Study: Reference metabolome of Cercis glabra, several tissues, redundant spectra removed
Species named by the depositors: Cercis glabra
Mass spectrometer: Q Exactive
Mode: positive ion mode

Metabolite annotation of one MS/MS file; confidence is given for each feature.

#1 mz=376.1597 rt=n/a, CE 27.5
strong (>30%): 151.075 [C9H11O2+]
medium (5-30%): 121.065 [C8H9O+] 197.080 [C10H13O4+]
weak (<5%): 139.075 [C8H11O2+] 85.029
Annotation: Likely formula C16H22O9 ([M+NH4]+, ion C16H26NO9+).
Chance of each structure for C16H22O9 [M+NH4]+: COc1ccc(CC(=O)OC2OC(CO)C(O)C(O)C2O)c(OC)c1 (in silico), p=0.10 | something else, p=0.90

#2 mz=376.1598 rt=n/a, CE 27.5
strong (>30%): 151.075 [C9H11O2+]
medium (5-30%): 121.065 [C8H9O+] 197.081 [C10H13O4+]
weak (<5%): 139.075 [C8H11O2+] 85.029
Annotation: Likely formula C16H22O9 ([M+NH4]+, ion C16H26NO9+).
Chance of each structure for C16H22O9 [M+NH4]+: COc1ccc(CC(=O)OC2OC(CO)C(O)C(O)C2O)c(OC)c1 (in silico), p=0.10 | something else, p=0.90

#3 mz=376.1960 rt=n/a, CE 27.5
strong (>30%): 214.143 [C11H20NO3+] 124.076 [C7H10NO+] 138.091 [C8H12NO+]
medium (5-30%): 150.127 [C10H16N+] 178.122 [C11H16NO+] 85.029 [C4H5O2+] 196.133 [C11H18NO2+] 376.196 [precursor] 57.034 [C3H5O+] 97.065 [C6H9O+] 197.081 [C10H13O4+] 69.034 [C4H5O+]
weak (<5%): 136.112 [C9H14N+] 140.107 [C8H14NO+] 81.034 [C5H5O+] 105.070 97.029 126.091 122.096 69.070 152.107 179.107 123.080 197.117 107.086 133.101 61.029 93.070
Annotation: Likely formula C17H29NO8 ([M+H]+, ion C17H30NO8+).

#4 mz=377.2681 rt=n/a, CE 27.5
strong (>30%): 105.070 [C8H9+] 119.085 [C9H11+] 93.070 [C7H9+] 91.054 [C7H7+] 81.070 [C6H9+] 95.086 [C7H11+] 67.055 [C5H7+] 131.085 [C10H11+] 79.055 [C6H7+] 107.086 [C8H11+] 145.101 [C11H13+] 157.101 [C12H13+] 133.101 [C10H13+] 143.085 [C11H11+] 95.049 [C6H7O+] 109.101 [C8H13+] 147.116 [C11H15+]
medium (5-30%): 117.070 [C9H9+] 109.065 [C7H9O+] 99.044 [C5H7O2+] 123.081 [C8H11O+] 159.116 [C12H15+] 155.086 [C12H11+] 125.096 [C8H13O+] 55.055 [C4H7+] 121.101 [C9H13+] 71.050 [C4H7O+] 142.077 [C11H10+•]
Annotation: The ion is C23H37O4+.

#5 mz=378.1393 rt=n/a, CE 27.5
strong (>30%): 140.047 [C7H8O3+•] 199.060 [C9H11O5+] 155.070 [C8H11O3+]
medium (5-30%): 95.049 [C6H7O+] 123.044 [C7H7O2+] 85.029 [C4H5O2+] 181.049 [C9H9O4+] 97.029 [C5H5O2+]
weak (<5%): 69.034 125.023 [C6H5O3+] 173.081 105.070 53.039 180.087
Annotation: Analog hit: 1-O-(3,4,5-Trimethoxybenzoyl)-b-D-glucopyranoside | COc1cc(C(=O)OC2OC(CO)C(O)C(O)C2O)cc(OC)c1OC | [M+NH4]+ | delta -14.0157 | -CH2. So [M+NH4]+ of C15H20O10. Reads as one CH2 fewer (demethylated form or lower homolog). The formula is firmer than the structure.

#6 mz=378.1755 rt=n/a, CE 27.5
strong (>30%): 167.070 [C9H11O3+] 137.060 [C8H9O2+]
medium (5-30%): 199.096 [C10H15O4+] 121.065 [C8H9O+] 139.075 [C8H11O2+] 93.070 [C7H9+] 181.086 [C10H13O3+] 85.029 [C4H5O2+] 79.055 [C6H7+] 123.080 [C8H11O+] 149.059 [C9H9O2+]
weak (<5%): 91.055 [C7H7+] 95.050 69.034 97.029 127.039 151.075 61.029 81.034 81.070 55.018
Annotation: Likely formula C16H24O9 ([M+NH4]+, ion C16H28NO9+).

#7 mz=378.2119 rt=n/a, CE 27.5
strong (>30%): 181.122 [C11H17O2+] 111.044 [C6H7O2+] 199.133 [C11H19O3+]
medium (5-30%): 125.060 [C7H9O2+] 163.112 [C11H15O+] 135.117 [C10H15+] 145.101 [C11H13+] 107.086 [C8H11+] 135.080 [C9H11O+] 55.055 [C4H7+] 95.086 [C7H11+] 57.071 [C4H9+] 83.050 [C5H7O+] 93.070 [C7H9+] 153.127 [C10H17O+]
weak (<5%): 85.065 [C5H9O+] 97.065 127.075 85.029 109.065 111.081 81.070 139.075 67.055 79.055 121.101 69.034 113.060
Annotation: Likely formula C17H28O8 ([M+NH4]+, ion C17H32NO8+).

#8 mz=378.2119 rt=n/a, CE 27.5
strong (>30%): 121.101 [C9H13+] 145.101 [C11H13+] 181.122 [C11H17O2+] 163.112 [C11H15O+] 105.070 [C8H9+] 199.132 [C11H19O3+] 93.070 [C7H9+] 107.086 [C8H11+]
medium (5-30%): 85.029 [C4H5O2+] 81.070 [C6H9+] 95.086 [C7H11+] 139.112 [C9H15O+] 135.117 [C10H15+] 83.050 [C5H7O+] 79.055 [C6H7+] 111.044 [C6H7O2+] 119.086 [C9H11+] 69.034 [C4H5O+] 123.081 [C8H11O+] 133.101 [C10H13+] 71.050 [C4H7O+] 91.055 [C7H7+] 153.091 [C9H13O2+] 117.070 [C9H9+] 125.060 [C7H9O2+] 95.049 [C6H7O+] 109.065 [C7H9O+] 135.080 [C9H11O+]
Annotation: The ion is C17H32NO8+.

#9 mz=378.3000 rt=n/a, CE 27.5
strong (>30%): 105.070 [C8H9+] 133.101 [C10H13+] 107.086 [C8H11+] 93.070 [C7H9+] 91.055 [C7H7+] 149.060 [C9H9O2+] 95.086 [C7H11+] 119.085 [C9H11+] 105.034 [C7H5O+] 81.070 [C6H9+] 79.055 [C6H7+] 121.101 [C9H13+] 378.299 [precursor] 197.996 162.993 153.988 175.983 67.055 [C5H7+] 256.264 [C16H34NO+] 157.102 [C12H13+] 131.086 [C10H11+] 143.086 [C11H11+]
medium (5-30%): 145.101 [C11H13+] 109.102 [C8H13+] 272.003 159.117 [C12H15+] 148.996 147.117 [C11H15+]
Annotation: The ion is C23H40NO3+.

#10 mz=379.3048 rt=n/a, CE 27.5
strong (>30%): 81.070 [C6H9+] 95.086 [C7H11+] 93.070 [C7H9+] 107.086 [C8H11+] 109.101 [C8H13+] 67.055 [C5H7+] 289.252 [C20H33O+] 121.101 [C9H13+] 123.117 [C9H15+]
medium (5-30%): 69.071 [C5H9+] 105.070 [C8H9+] 79.055 [C6H7+] 85.065 [C5H9O+] 119.086 [C9H11+] 111.081 [C7H11O+] 307.262 [C20H35O2+] 149.132 [C11H17+] 133.101 [C10H13+] 55.055 [C4H7+] 147.117 [C11H15+] 99.081 [C6H11O+] 135.117 [C10H15+] 97.065 [C6H9O+] 91.055 [C7H7+] 83.086 [C6H11+] 145.101 [C11H13+] 161.132 [C12H17+] 131.085 [C10H11+]
Annotation: Likely formula C20H42O6 ([M+H]+, ion C20H43O6+).

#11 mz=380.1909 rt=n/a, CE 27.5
strong (>30%): 169.085 [C9H13O3+] 127.039 [C6H7O3+] 109.029 [C6H5O2+]
medium (5-30%): 201.112 [C10H17O4+] 151.075 [C9H11O2+] 105.070 [C8H9+] 123.080 [C8H11O+] 95.086 [C7H11+] 85.029 [C4H5O2+] 183.101 [C10H15O3+] 81.070 [C6H9+] 79.055 [C6H7+] 83.050 [C5H7O+]
weak (<5%): 141.054 [C7H9O3+] 81.034 [C5H5O+] 133.064 67.055 107.049 69.034 109.065 60.045 93.070 165.091 137.096 55.019 97.029 68.998 83.086
Annotation: Likely formula C16H26O9 ([M+NH4]+, ion C16H30NO9+).

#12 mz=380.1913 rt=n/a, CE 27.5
strong (>30%): 183.101 [C10H15O3+] 119.086 [C9H11+] 165.091 [C10H13O2+] 109.101 [C8H13+] 137.096 [C9H13O+] 95.086 [C7H11+] 85.029 [C4H5O2+] 123.081 [C8H11O+] 81.070 [C6H9+] 201.112 [C10H17O4+] 93.070 [C7H9+] 95.050 [C6H7O+]
medium (5-30%): 60.045 109.065 [C7H9O+] 218.081 79.055 [C6H7+] 147.080 [C10H11O+] 97.065 [C6H9O+] 67.055 [C5H7+] 111.081 [C7H11O+] 91.055 [C7H7+] 143.070 [C7H11O3+] 107.086 [C8H11+] 83.050 [C5H7O+] 81.034 [C5H5O+] 69.034 [C4H5O+] 105.070 [C8H9+] 97.029 [C5H5O2+]
Annotation: The ion is C16H30NO9+. Class: Prenol lipids.

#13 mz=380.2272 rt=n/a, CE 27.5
strong (>30%): 123.117 [C9H15+] 81.070 [C6H9+] 183.138 [C11H19O2+] 147.117 [C11H15+] 165.127 [C11H17O+] 201.148 [C11H21O3+]
medium (5-30%): 95.086 [C7H11+] 105.070 [C8H9+] 121.101 [C9H13+] 67.055 [C5H7+] 83.086 [C6H11+] 85.065 [C5H9O+] 107.086 [C8H11+] 91.055 [C7H7+] 55.055 [C4H7+] 127.075 [C7H11O2+] 69.070 [C5H9+] 71.050 [C4H7O+] 93.070 [C7H9+] 137.132 [C10H17+] 109.101 [C8H13+] 85.029 [C4H5O2+] 119.086
weak (<5%): 69.034 [C4H5O+] 99.081 113.060 [C6H9O2+] 79.055 [C6H7+] 57.034 [C3H5O+]
Annotation: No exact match. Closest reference: 2-[2-[(Z)-pent-2-enyl]-3-[3,4,5-trihydroxy-6-(hydroxymethyl)oxan-2-yl]oxycyclopentyl]acetic acid, CCC=CCC1C(CC(=O)O)CCC1OC1OC(CO)C(O)C(O)C1O ([M+NH4]+ 392.2279), shifted by -12.0000 (-C). Formula C17H30O8, [M+NH4]+. Treat the relationship as a lead only.

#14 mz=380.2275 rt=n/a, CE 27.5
strong (>30%): 107.086 [C8H11+] 183.138 [C11H19O2+] 165.127 [C11H17O+] 147.117 [C11H15+] 125.096 [C8H13O+] 121.101 [C9H13+] 123.117 [C9H15+] 201.148 [C11H21O3+]
medium (5-30%): 81.070 [C6H9+] 85.065 137.096 95.086 [C7H11+] 85.029 [C4H5O2+] 69.071 [C5H9+] 105.070 [C8H9+] 123.081 [C8H11O+] 109.065 [C7H9O+] 119.086 [C9H11+] 93.070 [C7H9+] 71.050 [C4H7O+] 109.101 [C8H13+] 113.060 79.055 [C6H7+] 67.055 [C5H7+] 83.086 [C6H11+] 61.029 [C2H5O2+] 97.029 [C5H5O2+] 69.034 [C4H5O+]
Annotation: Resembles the [M+NH4]+ spectrum of a known compound (CC(=O)CCC1=C(C)C(OC2OC(CO)C(O)C(O)C2O)C(O)CC1(C)C, m/z 406.2435); the precursor differs by -C2H2. Likely C17H30O8, observed as [M+NH4]+. Likely change: C2H2 fewer. The link is tentative.

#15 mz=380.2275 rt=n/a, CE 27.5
strong (>30%): 183.138 [C11H19O2+] 165.127 [C11H17O+] 71.050 [C4H7O+] 125.096 [C8H13O+] 107.086 [C8H11+] 81.070 [C6H9+] 95.086 [C7H11+] 93.070 [C7H9+] 79.055 [C6H7+]
medium (5-30%): 105.070 [C8H9+] 147.117 [C11H15+] 85.065 [C5H9O+] 183.102 [C10H15O3+] 69.071 [C5H9+] 119.086 [C9H11+] 109.101 [C8H13+] 121.101 [C9H13+] 99.045 [C5H7O2+] 85.029 [C4H5O2+] 97.065 [C6H9O+] 137.096 [C9H13O+] 201.112 [C10H17O4+] 67.055 [C5H7+] 83.050 [C5H7O+] 91.055 [C7H7+] 165.091 [C10H13O2+] 69.034 [C4H5O+] 113.060 [C6H9O2+]
Annotation: The ion is C17H34NO8+.

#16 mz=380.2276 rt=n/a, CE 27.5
strong (>30%): 71.050 [C4H7O+] 165.127 [C11H17O+] 183.138 [C11H19O2+] 81.070 [C6H9+] 79.055 [C6H7+] 93.070 [C7H9+]
medium (5-30%): 85.029 [C4H5O2+] 147.117 [C11H15+] 107.086 [C8H11+] 95.086 [C7H11+] 105.070 [C8H9+] 119.085 [C9H11+] 121.101 [C9H13+] 123.080 [C8H11O+] 183.102 97.065 [C6H9O+] 201.112 91.054 [C7H7+] 99.081 [C6H11O+] 69.034 [C4H5O+] 97.029 [C5H5O2+] 109.101 [C8H13+] 137.096 67.055 [C5H7+] 109.065 [C7H9O+] 123.117 [C9H15+] 85.065 165.091
Annotation: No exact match. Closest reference: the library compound, CC(=O)CCC1=C(C)C(OC2OC(CO)C(O)C(O)C2O)C(O)CC1(C)C ([M+NH4]+ 406.2435), shifted by -26.0157 (-C2H2). Formula C17H30O8, [M+NH4]+. The link is tentative.

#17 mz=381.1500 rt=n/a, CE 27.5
strong (>30%): 202.071 [C8H12NO5+] 142.050 [C6H8NO3+] 96.045 [C5H6NO+] 114.055 [C5H8NO2+] 124.039 [C6H6NO2+]
medium (5-30%): 125.023 [C6H5O3+] 113.023 [C5H5O3+] 60.045 [C2H6NO+] 112.039 [C5H6NO2+] 160.060 [C6H10NO4+] 85.029 [C4H5O2+] 72.045 [C3H6NO+] 98.060 [C5H8NO+] 97.029 [C5H5O2+] 68.050 [C4H6N+] 69.034 [C4H5O+] 70.066 [C4H8N+] 84.081 [C5H10N+] 81.034 [C5H5O+] 88.040 [C3H6NO2+] 84.045 [C4H6NO+] 144.102 [C7H14NO2+] 98.976 73.029 [C3H5O2+]
weak (<5%): 143.034 [C6H7O4+] 61.029 [C2H5O2+] 177.007 272.100
Annotation: The ion is C14H25N2O10+.

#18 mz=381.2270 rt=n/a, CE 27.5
strong (>30%): 85.029 [C4H5O2+] 145.101 [C11H13+] 105.070 [C8H9+] 69.034 [C4H5O+] 219.174 [C15H23O+] 119.085 [C9H11+] 97.029 [C5H5O2+] 159.117 [C12H15+]
medium (5-30%): 131.085 [C10H11+] 93.070 [C7H9+] 81.034 [C5H5O+] 81.070 [C6H9+] 201.163 [C15H21+] 109.101 [C8H13+] 61.029 [C2H5O2+] 67.055 [C5H7+] 91.055 [C7H7+] 109.028 [C6H5O2+] 107.086 [C8H11+] 145.049 [C6H9O4+] 127.039 [C6H7O3+] 125.096 [C8H13O+] 79.055 [C6H7+] 95.086 [C7H11+] 135.117 [C10H15+] 117.070 [C9H9+] 163.111 [C11H15O+] 57.034 [C3H5O+]
Annotation: The ion is C21H33O6+.

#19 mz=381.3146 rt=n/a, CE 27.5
strong (>30%): 81.070 [C6H9+] 95.086 [C7H11+] 105.070 [C8H9+] 119.086 [C9H11+] 93.070 [C7H9+] 381.314 [precursor] 107.086 [C8H11+] 121.101 [C9H13+] 159.117 [C12H15+] 109.101 [C8H13+] 145.101 [C11H13+] 79.055 [C6H7+] 67.055 [C5H7+] 133.101 [C10H13+] 85.065 [C5H9O+]
medium (5-30%): 91.055 [C7H7+] 131.085 [C10H11+] 147.117 [C11H15+] 363.304 [C27H39+] 55.055 [C4H7+] 161.133 [C12H17+] 173.132 [C13H17+] 69.071 [C5H9+] 149.132 [C11H17+] 123.117 [C9H15+] 187.148 [C14H19+] 143.086 [C11H11+] 157.101 [C12H13+]
Annotation: The ion is C27H41O+.

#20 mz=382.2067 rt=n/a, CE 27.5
strong (>30%): 185.117 [C10H17O3+] 121.101 [C9H13+] 71.050 [C4H7O+]
medium (5-30%): 139.112 [C9H15O+] 167.106 [C10H15O2+] 81.070 [C6H9+] 123.117 [C9H15+] 125.060 [C7H9O2+] 85.029 [C4H5O2+] 95.086 [C7H11+] 93.070 [C7H9+] 107.086 [C8H11+] 149.096 [C10H13O+]
weak (<5%): 125.096 [C8H13O+] 97.065 [C6H9O+] 79.055 [C6H7+] 59.050 [C3H7O+] 203.127 [C10H19O4+] 69.034 [C4H5O+] 123.080 [C8H11O+] 67.055 [C5H7+] 55.055 [C4H7+] 69.070
Annotation: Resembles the [M+NH4]+ spectrum of [(2S,3R,4S,5S,6R)-3,4,5-trihydroxy-6-(hydroxymethyl)oxan-2-yl] (2E,6E)-8-hydroxy-2,6-dimethylocta-2,6-dienoate (CC(=CCO)CCC=C(C)C(=O)OC1OC(CO)C(O)C(O)C1O, m/z 364.1966); the precursor differs by +H2O. That gives C16H32NO9+. The formula is firmer than the structure.

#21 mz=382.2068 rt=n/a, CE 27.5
strong (>30%): 185.117 [C10H17O3+] 121.101 [C9H13+] 71.050 167.106 [C10H15O2+]
medium (5-30%): 139.112 [C9H15O+] 81.070 [C6H9+] 123.117 [C9H15+] 125.060 95.086 [C7H11+] 203.128 107.086 [C8H11+] 149.096 [C10H13O+] 97.065 [C6H9O+]
weak (<5%): 93.070 [C7H9+] 79.055 [C6H7+] 85.029 59.050 69.071 [C5H9+] 125.096 [C8H13O+]
Annotation: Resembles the [M+NH4]+ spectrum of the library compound (CC1=C(COC2OC(CO)C(O)C(O)C2O)C(C(CO)C(=O)O)CC1, m/z 380.1915); the precursor differs by +H2. Likely C16H28O9, observed as [M+NH4]+. The formula is firmer than the structure.

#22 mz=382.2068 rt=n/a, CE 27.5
strong (>30%): 107.086 [C8H11+] 171.101 [C9H15O3+] 153.091 [C9H13O2+] 111.044 [C6H7O2+] 79.055 [C6H7+] 203.128 [C10H19O4+] 67.055 [C5H7+] 81.070 [C6H9+]
medium (5-30%): 121.101 [C9H13+] 125.096 [C8H13O+] 109.101 [C8H13+] 167.106 [C10H15O2+] 85.029 [C4H5O2+] 135.080 [C9H11O+] 185.117 [C10H17O3+] 139.112 [C9H15O+] 71.050 [C4H7O+] 69.034 [C4H5O+] 97.065 [C6H9O+] 95.086 [C7H11+] 93.070 [C7H9+] 97.029 [C5H5O2+] 149.096 [C10H13O+]
weak (<5%): 57.034 [C3H5O+] 125.060 [C7H9O2+] 83.050 [C5H7O+] 123.117 [C9H15+] 55.055
Annotation: Likely formula C16H28O9 ([M+NH4]+, ion C16H32NO9+).
